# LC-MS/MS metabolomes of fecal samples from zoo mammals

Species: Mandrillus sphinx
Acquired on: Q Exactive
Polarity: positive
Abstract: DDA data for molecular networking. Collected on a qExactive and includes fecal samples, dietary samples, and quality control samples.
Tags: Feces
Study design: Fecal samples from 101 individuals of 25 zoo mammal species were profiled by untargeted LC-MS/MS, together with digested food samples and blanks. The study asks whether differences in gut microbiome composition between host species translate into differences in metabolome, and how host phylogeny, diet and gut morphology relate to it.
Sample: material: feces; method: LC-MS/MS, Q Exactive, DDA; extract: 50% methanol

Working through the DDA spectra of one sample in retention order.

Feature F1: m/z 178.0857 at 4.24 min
58.065:3%
59.049:2%
88.021:2%
118.065:2%
119.049:7% "C8H7O+ (C2H5NO lost)"
125.019:16%
128.950:2%
137.019:4%
137.069:14%
146.060:100% "C9H8NO+ (CH4O lost)"
147.068:3%
149.012:2%
150.091:14% "C9H12NO+ (CO lost)"
155.029:21%
155.975:2%
163.063:5%
173.040:3%
178.086:92% "precursor"
Annotation?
The ion is C10H12NO2+.
Ranked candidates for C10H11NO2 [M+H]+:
- 3-(methoxymethyl)-1H-indol-5-ol, COCc1c[nH]c2ccc(O)cc12 (0.28)
- none of these (0.72)

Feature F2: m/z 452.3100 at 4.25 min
83.050:2% "C5H7O+"
110.071:15% "C5H8N3+"
112.087:4% "C5H10N3+"
132.837:2%
133.101:2% "C10H13+"
135.837:2%
156.077:24% "C6H10N3O2+"
173.132:2% "C13H17+"
280.213:2%
280.735:2%
303.196:2% "C19H27O3+"
315.229:2%
390.308:2%
406.306:22% "C23H40N3O3+ (CH2O2 lost)"
408.322:4% "C23H42N3O3+ (CO2 lost)"
434.302:2% "C24H40N3O4+ (H2O lost)"
452.312:100% "precursor"
What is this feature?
Likely formula C24H41N3O5 ([M+H]+, ion C24H42N3O5+). Likely class: Carboxylic acids and derivatives.
Ranked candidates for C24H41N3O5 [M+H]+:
- O=C(O)CCCCCCCCCCCCCCCCC(=O)NC(Cc1cnc[nH]1)C(=O)O (in silico) (0.12)
- O=C(CCCCCCCC1OC1CCCCCCCCO)NC(Cc1cnc[nH]1)C(=O)O (in silico) (0.04)
- none of these (0.84)

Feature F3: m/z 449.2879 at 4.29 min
85.065:100% "C5H9O+"
95.086:26% "C7H11+"
99.080:52% "C6H11O+"
107.086:37% "C8H11+"
111.080:53% "C7H11O+"
119.085:32% "C9H11+"
121.101:38% "C9H13+"
125.096:93% "C8H13O+"
127.075:41% "C7H11O2+"
133.101:56% "C10H13+"
147.117:31% "C11H15+"
151.111:26% "C10H15O+"
163.111:26% "C11H15O+"
177.091:27% "C11H13O2+"
179.107:33% "C11H15O2+"
225.127:27% "C16H17O+"
247.169:25% "C16H23O2+"
413.267:43% "C26H37O4+ (2 H2O lost)"
Annotation?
The ion is C26H41O6+.

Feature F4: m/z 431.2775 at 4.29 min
83.085:11% "C6H11+"
85.065:100% "C5H9O+"
99.080:36% "C6H11O+"
111.080:21% "C7H11O+"
125.096:64% "C8H13O+"
127.075:15% "C7H11O2+"
133.101:10% "C10H13+"
147.117:10% "C11H15+"
223.112:16% "C16H15O+"
225.127:13% "C16H17O+"
241.122:9% "C16H17O2+"
251.179:30% "C19H23+"
293.190:16%
311.200:14% "C21H27O2+"
329.211:10% "C21H29O3+"
395.257:11% "C26H35O3+ (2 H2O lost)"
413.268:16% "C26H37O4+ (H2O lost)"
431.280:12% "precursor"
Best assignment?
Tentative composition C26H39O5+. This ion alone may not settle the call.

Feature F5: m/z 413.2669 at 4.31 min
85.065:62% "C5H9O+"
95.049:74% "C6H7O+"
95.086:28% "C7H11+"
99.081:28% "C6H11O+"
109.065:27% "C7H9O+"
121.101:27% "C9H13+"
149.096:46% "C10H13O+"
161.097:50% "C11H13O+"
161.133:26% "C12H17+"
163.112:26% "C11H15O+"
175.112:28% "C12H15O+"
225.127:69% "C16H17O+"
239.143:45% "C17H19O+"
285.186:52% "C19H25O2+"
293.188:27%
311.199:29%
353.247:27% "C24H33O2+ (C2H4O2 lost)"
395.258:100% "C26H35O3+ (H2O lost)"
Identity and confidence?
Level 4: C26H37O4+. May be an in-source fragment of F3.
